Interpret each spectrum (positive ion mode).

Scan(spectrum=1, z="1+", precursor=764.5594, mz=np.array([307.2994, 184.0741, 406.3074, 97.0644, 97.1007, 95.0852, 121.1014, 185.0767, 609.5268, 623.5065, 83.0855, 159.1177, 111.1168, 117.0698]), intensity=np.array([100, 82, 74, 64, 63, 52, 44, 42, 41, 35, 34, 33, 30, 29]), annotation=["C21H39O+", "", "C21H45NO4P+", "C6H9O+", "C7H13+", "C7H11+", "C9H13+", "", "", "", "C6H11+", "", "C8H15+", "C9H9+"])
Call: [M+H]+ of PC O-36:6, C44H78NO7P (rule-based lipid annotation). Observed at 13.7 min. Collision energy 30.

Scan(spectrum=2, z="1+", precursor=658.5404, mz=np.array([89.0597, 133.0862, 337.2745, 361.2726, 104.0249, 121.1007, 177.1112, 327.9493, 184.0178, 564.0564, 377.6807, 81.0698, 495.7187]), intensity=np.array([100, 86, 70, 65, 31, 30, 27, 27, 26, 25, 24, 24, 23]), annotation=["", "", "", "C23H37O3+", "C7H4O+•", "C9H13+", "", "", "", "", "", "C6H9+", ""])
Call: Ion C41H72NO5+, likely [M+NH4]+ of C41H68O5; structure open. Class: Glycerolipids. Confidence 0.92. Observed at 13.7 min. Collision energy 30.

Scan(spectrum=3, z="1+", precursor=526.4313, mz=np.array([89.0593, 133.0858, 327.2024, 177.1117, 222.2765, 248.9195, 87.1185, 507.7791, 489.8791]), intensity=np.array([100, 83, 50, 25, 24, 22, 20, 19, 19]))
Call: Ion C27H60NO8+, likely [M+NH4]+ of C27H56O8; structure open. Class: Organooxygen compounds. Confidence 0.95. Observed at 13.7 min. Collision energy 30.
Chance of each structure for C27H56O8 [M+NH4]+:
- CCCCCCCCCCCCCOCCOCCOCCOCCOCCOCCOCCO, p=0.19
- CCCCCCCCCCCC(C)OCCOCCOCCOCCOCCOCCOCCO (in silico), p=0.10
- other, p=0.71

Scan(spectrum=4, z="1+", precursor=760.5848, mz=np.array([184.0731]), intensity=np.array([100]), annotation=["C5H15NO4P+"])
Call: Ion C42H83NO8P+, likely [M+H]+ of C42H82NO8P; structure open. Class: Glycerophospholipids. Confidence 0.94. Observed at 13.7 min. Collision energy 30.

Scan(spectrum=5, z="1+", precursor=692.5221, mz=np.array([551.5034, 552.5092, 239.2380, 95.0851, 85.1010, 310.0416, 185.0347, 157.2016, 83.0855, 557.9943, 655.6799, 472.1592, 253.2238, 565.9196]), intensity=np.array([100, 11, 8, 7, 7, 6, 5, 5, 5, 5, 5, 5, 4, 4]), annotation=["C35H67O4+", "", "", "C7H11+", "C6H13+", "", "", "", "C6H11+", "", "", "", "", ""])
Call: Level 3: PE 32:0 | C37H74NO8P | [M+H]+. Only the total of carbons and double bonds is known. Observed at 13.7 min. Collision energy 30.

Scan(spectrum=6, z="1+", precursor=776.5580, mz=np.array([184.0731, 359.2574, 185.0768, 418.3082, 135.1169, 185.1331, 93.0692, 119.0852, 129.0554, 131.0861, 555.3914, 267.0549, 147.1185]), intensity=np.array([100, 38, 20, 18, 8, 8, 8, 7, 7, 6, 6, 6, 6]), annotation=["C5H15NO4P+", "C23H35O3+", "", "C22H45NO4P+", "C10H15+", "C14H17+", "C7H9+", "C9H11+", "", "C10H11+", "", "", ""])
Call: The ion is C45H79NO7P+. Class: Glycerophospholipids. Confidence 0.98. Observed at 13.7 min. Collision energy 30.

Scan(spectrum=7, z="1+", precursor=334.2224, mz=np.array([97.0646, 113.0594, 101.0591, 123.0799, 99.0435, 108.0357, 131.0695]), intensity=np.array([100, 91, 62, 56, 54, 48, 43]), annotation=["C6H9O+", "C6H9O2+", "C5H9O2+", "C8H11O+", "C5H7O2+", "", "C6H11O3+"])
Call: The ion is C16H32NO6+. Confidence 0.95. Observed at 13.7 min. Collision energy 30.

Scan(spectrum=8, z="1+", precursor=794.6052, mz=np.array([184.0731, 86.0966]), intensity=np.array([100, 5]), annotation=["C5H15NO4P+", "C5H12N+"])
Call: Lipid PC O-38:5 (C46H84NO7P, [M+H]+); chains and positions are not fixed. Confidence 0.94. Observed at 13.7 min. Collision energy 30.

Scan(spectrum=9, z="1+", precursor=279.1590, mz=np.array([149.0233, 134.9753, 158.1801, 159.8875]), intensity=np.array([100, 7, 6, 6]), annotation=["C8H5O3+", "", "", ""])
Call: The ion is C16H23O4+. Class: Benzene and substituted derivatives. Confidence 1.00. Observed at 13.8 min. Collision energy 30.
Chance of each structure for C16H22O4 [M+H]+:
- Dibutyl phthalate, CCCCOC(=O)c1ccccc1C(=O)OCCCC, p=0.26
- Octyl hydrogen phthalate, CCCCCCCCOC(=O)c1ccccc1C(=O)O, p=0.06
- Diisobutyl phthalate, CC(C)COC(=O)c1ccccc1C(=O)OCC(C)C, p=0.06
- other, p=0.62

Scan(spectrum=10, z="1+", precursor=756.5536, mz=np.array([615.5340, 184.0730, 616.5378, 95.0851, 81.0698, 109.1011, 97.1015, 123.1174, 83.0856]), intensity=np.array([100, 33, 13, 11, 10, 7, 7, 5, 4]), annotation=["C40H71O4+", "C5H15NO4P+", "", "C7H11+", "C6H9+", "C8H13+", "C7H13+", "C9H15+", "C6H11+"])
Call: The ion is C42H79NO8P+. Class: Glycerophospholipids. Confidence 1.00. Observed at 13.7 min. Collision energy 30.

Scan(spectrum=11, z="1+", precursor=644.5248, mz=np.array([325.2734, 133.0858, 89.0595, 201.1633, 267.2103, 81.0697, 121.1009, 95.0853, 131.0851, 359.2583, 135.1164, 285.2206, 609.4875, 107.0852, 109.1008, 173.1321, 145.1010, 119.0851, 93.0698, 133.1009, 91.0540, 159.1166]), intensity=np.array([100, 17, 16, 16, 15, 14, 13, 13, 12, 11, 11, 11, 10, 9, 9, 9, 9, 9, 8, 7, 7, 7]), annotation=["C20H37O3+", "", "", "C15H21+", "C20H27+", "C6H9+", "C9H13+", "C7H11+", "C10H11+", "C23H35O3+", "C10H15+", "C20H29O+", "C40H65O4+ loss of H2O + NH3", "C8H11+", "C8H13+", "C13H17+", "C11H13+", "C9H11+", "C7H9+", "C10H13+", "C7H7+", "C12H15+"])
Call: diacylglycerol; DG 17:1_20:5; C40H66O5; [M+NH4]+. Observed at 13.8 min. Collision energy 30.

Scan(spectrum=12, z="1+", precursor=786.6004, mz=np.array([184.0733]), intensity=np.array([100]), annotation=["C5H15NO4P+"])
Call: The ion is C44H85NO8P+. Class: Glycerophospholipids. Confidence 1.00. Observed at 13.7 min. Collision energy 30.

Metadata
Acquired on: Thermo Orbitrap ID-X Tribrid
Run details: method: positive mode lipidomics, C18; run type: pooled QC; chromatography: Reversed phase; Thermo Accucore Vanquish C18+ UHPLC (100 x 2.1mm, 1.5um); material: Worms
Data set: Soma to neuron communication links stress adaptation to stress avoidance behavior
